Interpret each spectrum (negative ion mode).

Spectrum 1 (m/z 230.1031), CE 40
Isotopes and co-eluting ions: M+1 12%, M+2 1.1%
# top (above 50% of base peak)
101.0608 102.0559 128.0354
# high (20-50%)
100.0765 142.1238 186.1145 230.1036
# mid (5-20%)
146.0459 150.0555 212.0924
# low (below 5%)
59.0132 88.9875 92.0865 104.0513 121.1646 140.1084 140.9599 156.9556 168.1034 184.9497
Likely formula C10H17NO5 ([M-H]-, ion C10H16NO5-). Likely class: Carboxylic acids and derivatives. Confidence 1.00. Elutes at 459 s.
Fragment ions: m/z 100.0765 C5H10NO-; m/z 101.0608 C5H9O2-; m/z 102.0559 C4H8NO2-; m/z 128.0354 C5H6NO3-; m/z 142.1238 C8H16NO-; m/z 146.0459 C5H8NO4-; m/z 150.0555 C8H8NO2-; m/z 186.1145 C9H16NO3-; m/z 212.0924 C10H14NO4-; m/z 230.1036 precursor
Candidates for C10H17NO5 [M-H]-, with the chance of each: CC(C)CC(=O)NC(CCC(=O)O)C(=O)O: 0.25; Glu-C5:0, CCCCC(=O)NC(CCC(=O)O)C(=O)O (in silico): 0.09; 2-(2-methylbutanoylamino)pentanedioic acid, CCC(C)C(=O)NC(CCC(=O)O)C(=O)O: 0.05; none of these: 0.61

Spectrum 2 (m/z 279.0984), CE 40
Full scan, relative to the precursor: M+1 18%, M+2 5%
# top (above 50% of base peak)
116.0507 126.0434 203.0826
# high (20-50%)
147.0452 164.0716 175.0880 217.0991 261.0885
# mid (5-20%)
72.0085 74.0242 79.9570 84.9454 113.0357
Likely formula C13H16N2O5 ([M-H]-, ion C13H15N2O5-). Likely class: Carboxylic acids and derivatives. Confidence 0.98. Elutes at 459 s.
Fragment ions: m/z 72.0085 C2H2NO2-; m/z 74.0242 C2H4NO2-; m/z 113.0357 C4H5N2O2-; m/z 116.0507 C8H6N-; m/z 126.0434 C5H6N2O2-•; m/z 147.0452 C9H7O2-; m/z 164.0716 C9H10NO2-; m/z 175.0880 C10H11N2O-; m/z 203.0826 C11H11N2O2-; m/z 217.0991 C12H13N2O2-; m/z 261.0885 C13H13N2O4-
Candidates for C13H16N2O5 [M-H]-, with the chance of each: Asp-Phe, NC(CC(=O)O)C(=O)NC(Cc1ccccc1)C(=O)O: 0.30; none of these: 0.70

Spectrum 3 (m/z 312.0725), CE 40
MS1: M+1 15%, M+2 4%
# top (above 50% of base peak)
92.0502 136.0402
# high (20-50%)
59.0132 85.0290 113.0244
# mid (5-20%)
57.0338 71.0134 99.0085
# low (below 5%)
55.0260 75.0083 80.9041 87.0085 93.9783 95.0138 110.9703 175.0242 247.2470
Likely formula C13H15NO8 ([M-H]-, ion C13H14NO8-). Likely class: Organooxygen compounds. Confidence 0.99. Elutes at 459 s.
Fragment ions: m/z 57.0338 C3H5O-; m/z 59.0132 C2H3O2-; m/z 71.0134 C3H3O2-; m/z 85.0290 C4H5O2-; m/z 92.0502 C6H6N-; m/z 99.0085 C4H3O3-; m/z 113.0244 C5H5O3-; m/z 136.0402 C7H6NO2-

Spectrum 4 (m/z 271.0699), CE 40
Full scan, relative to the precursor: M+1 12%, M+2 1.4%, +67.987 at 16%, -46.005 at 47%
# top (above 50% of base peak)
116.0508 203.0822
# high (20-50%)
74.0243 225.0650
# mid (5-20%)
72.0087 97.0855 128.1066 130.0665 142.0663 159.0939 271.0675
Composition C12H12N2NaO4-; not identified further. Likely class: Indoles and derivatives. Another ion of the same compound would help confirm this. Confidence 0.98. Elutes at 461 s.
Fragment ions: m/z 72.0087 C2H2NO2-; m/z 74.0243 C2H4NO2-; m/z 116.0508 C8H6N-; m/z 130.0665 C9H8N-; m/z 142.0663 C10H8N-; m/z 203.0822 C11H11N2O2-; m/z 225.0650 C11H10N2NaO2-; m/z 271.0675 precursor

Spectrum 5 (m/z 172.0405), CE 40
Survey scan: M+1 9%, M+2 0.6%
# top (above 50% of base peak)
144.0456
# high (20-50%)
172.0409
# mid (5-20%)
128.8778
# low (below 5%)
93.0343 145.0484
Likely formula C10H7NO2 ([M-H]-, ion C10H6NO2-). Confidence 0.91. Elutes at 462 s.
Fragment ions: m/z 144.0456 C9H6NO-; m/z 172.0409 precursor

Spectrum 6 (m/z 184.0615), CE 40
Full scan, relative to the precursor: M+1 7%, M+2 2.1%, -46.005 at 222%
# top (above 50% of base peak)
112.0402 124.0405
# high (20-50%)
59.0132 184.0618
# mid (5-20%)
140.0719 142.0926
Composition C8H10NO4-; not identified further. Confidence 1.00. Elutes at 464 s.
Fragment ions: m/z 59.0132 C2H3O2-; m/z 112.0402 C5H6NO2-; m/z 124.0405 C6H6NO2-; m/z 140.0719 C7H10NO2-; m/z 184.0618 precursor

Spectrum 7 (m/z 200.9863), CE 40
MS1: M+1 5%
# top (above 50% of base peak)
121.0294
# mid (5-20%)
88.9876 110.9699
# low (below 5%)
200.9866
Likely formula C7H6O5S ([M-H]-, ion C7H5O5S-). Confidence 0.99. Elutes at 468 s.
Fragment ions: m/z 88.9876 C2HO4-; m/z 121.0294 C7H5O2-; m/z 200.9866 precursor
Candidates for C7H6O5S [M-H]-, with the chance of each: benzoic acid sulfate, O=C(OS(=O)(=O)O)c1ccccc1: 0.13; O=Cc1cccc(OS(=O)(=O)O)c1: 0.04; none of these: 0.83

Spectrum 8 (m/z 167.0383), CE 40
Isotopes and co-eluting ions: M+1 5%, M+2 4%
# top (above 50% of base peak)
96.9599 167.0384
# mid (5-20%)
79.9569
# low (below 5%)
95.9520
Likely formula C5H12O4S ([M-H]-, ion C5H11O4S-). Likely class: Organic sulfuric acids and derivatives. Confidence 1.00. Elutes at 469 s.
Fragment ions: m/z 96.9599 HO4S-; m/z 167.0384 precursor
Candidates for C5H12O4S [M-H]-, with the chance of each: 1-pentanol sulfate, CCCCCOS(=O)(=O)O: 0.13; none of these: 0.87

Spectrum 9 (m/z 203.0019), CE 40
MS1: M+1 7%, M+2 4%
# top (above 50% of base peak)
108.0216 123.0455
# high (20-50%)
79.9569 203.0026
Likely formula C7H8O5S ([M-H]-, ion C7H7O5S-). Likely class: Organic sulfuric acids and derivatives. Confidence 0.94. Elutes at 469 s.
Fragment ions: m/z 108.0216 C6H4O2-•; m/z 123.0455 C7H7O2-; m/z 203.0026 precursor
Candidates for C7H8O5S [M-H]-, with the chance of each: 2-Methoxyphenol sulfate, COc1ccccc1OS(=O)(=O)O: 0.26; 3-Methoxyphenol sulfate, COc1cccc(OS(=O)(=O)O)c1: 0.07; none of these: 0.67

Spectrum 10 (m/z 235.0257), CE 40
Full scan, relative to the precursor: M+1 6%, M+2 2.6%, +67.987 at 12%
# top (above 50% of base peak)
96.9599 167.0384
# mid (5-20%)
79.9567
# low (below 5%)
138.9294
Likely formula C5H12O4S ([M-H+HCOONa]-, ion C6H12NaO6S-). Likely class: Organic sulfuric acids and derivatives. Another ion of the same compound would help confirm this. Confidence 0.93. Elutes at 470 s.
Fragment ions: m/z 96.9599 HO4S-; m/z 167.0384 C5H11O4S-

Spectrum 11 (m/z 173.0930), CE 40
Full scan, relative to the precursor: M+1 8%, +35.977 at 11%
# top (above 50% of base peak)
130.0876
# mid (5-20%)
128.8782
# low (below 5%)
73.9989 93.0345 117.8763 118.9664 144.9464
Likely formula C7H14N2O3 ([M-H]-, ion C7H13N2O3-). Confidence 0.98. Elutes at 470 s.
Fragment ions: m/z 130.0876 C6H12NO2-
Candidates for C7H14N2O3 [M-H]-, with the chance of each: CC(C)CC(NC(N)=O)C(=O)O: 0.06; 2-(carbamoylamino)-3-methylpentanoic acid, CCC(C)C(NC(N)=O)C(=O)O: 0.04; none of these: 0.90

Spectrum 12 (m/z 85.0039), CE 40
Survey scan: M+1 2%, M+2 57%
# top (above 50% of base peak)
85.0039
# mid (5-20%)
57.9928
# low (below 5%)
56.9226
Likely formula C2H2N2O2 ([M-H]-, ion C2HN2O2-). Confidence 0.99. Elutes at 474 s.
Fragment ions: m/z 57.9928 CNO2-; m/z 85.0039 precursor
Candidates for C2H2N2O2 [M-H]-, with the chance of each: 1-cyano-N-hydroxyformamide, N#CC(=O)NO: 0.29; none of these: 0.71

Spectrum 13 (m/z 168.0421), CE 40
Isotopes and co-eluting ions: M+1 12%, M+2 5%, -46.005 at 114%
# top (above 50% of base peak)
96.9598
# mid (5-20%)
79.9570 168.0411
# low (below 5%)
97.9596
Not annotated. Elutes at 475 s.

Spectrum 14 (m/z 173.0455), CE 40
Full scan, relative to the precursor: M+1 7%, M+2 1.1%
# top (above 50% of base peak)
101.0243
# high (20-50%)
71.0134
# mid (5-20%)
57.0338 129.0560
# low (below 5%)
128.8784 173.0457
Composition C7H9O5-; not identified further. Confidence 1.00. Elutes at 476 s.
Fragment ions: m/z 57.0338 C3H5O-; m/z 71.0134 C3H3O2-; m/z 101.0243 C4H5O3-; m/z 129.0560 C6H9O3-; m/z 173.0457 precursor

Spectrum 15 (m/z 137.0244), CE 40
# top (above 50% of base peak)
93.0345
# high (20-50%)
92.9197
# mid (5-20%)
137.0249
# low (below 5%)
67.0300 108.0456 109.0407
Likely formula C7H6O3 ([M-H]-, ion C7H5O3-). Confidence 0.98. Elutes at 477 s.
Fragment ions: m/z 93.0345 C6H5O-; m/z 137.0249 precursor
Candidates for C7H6O3 [M-H]-, with the chance of each: Salicylic acid, O=C(O)c1ccccc1O: 0.19; 4-Hydroxybenzoic acid, O=C(O)c1ccc(O)cc1: 0.19; 3-hydroxybenzoic acid, O=C(O)c1cccc(O)c1: 0.05; none of these: 0.57

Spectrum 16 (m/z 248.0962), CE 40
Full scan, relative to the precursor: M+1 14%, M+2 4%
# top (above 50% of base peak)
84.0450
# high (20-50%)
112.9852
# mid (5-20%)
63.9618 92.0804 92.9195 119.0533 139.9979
Likely formula C10H19NO4S ([M-H]-, ion C10H18NO4S-). Likely class: Carboxylic acids and derivatives. Confidence 0.96. Elutes at 479 s.
Fragment ions: m/z 84.0450 C4H6NO-; m/z 119.0533 C5H11OS-

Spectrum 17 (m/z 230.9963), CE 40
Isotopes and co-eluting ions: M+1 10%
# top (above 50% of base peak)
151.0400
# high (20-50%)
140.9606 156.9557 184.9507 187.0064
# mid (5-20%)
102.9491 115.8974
Composition C8H7O6S-; not identified further. Likely class: Organic sulfuric acids and derivatives. Confidence 1.00. Elutes at 479 s.
Fragment ions: m/z 151.0400 C8H7O3-; m/z 187.0064 C7H7O4S-

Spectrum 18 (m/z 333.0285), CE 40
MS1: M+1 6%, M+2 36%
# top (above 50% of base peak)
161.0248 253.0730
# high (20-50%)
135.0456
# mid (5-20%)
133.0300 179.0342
Likely formula C12H14O9S ([M-H]-, ion C12H13O9S-). Likely class: Cinnamic acids and derivatives. Confidence 0.99. Elutes at 480 s.
Fragment ions: m/z 133.0300 C8H5O2-; m/z 135.0456 C8H7O2-; m/z 161.0248 C9H5O3-; m/z 179.0342 C9H7O4-

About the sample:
Organism or sample type: Canis lupus familiaris
Mass spectrometer: Thermo Q Exactive Orbitrap
Run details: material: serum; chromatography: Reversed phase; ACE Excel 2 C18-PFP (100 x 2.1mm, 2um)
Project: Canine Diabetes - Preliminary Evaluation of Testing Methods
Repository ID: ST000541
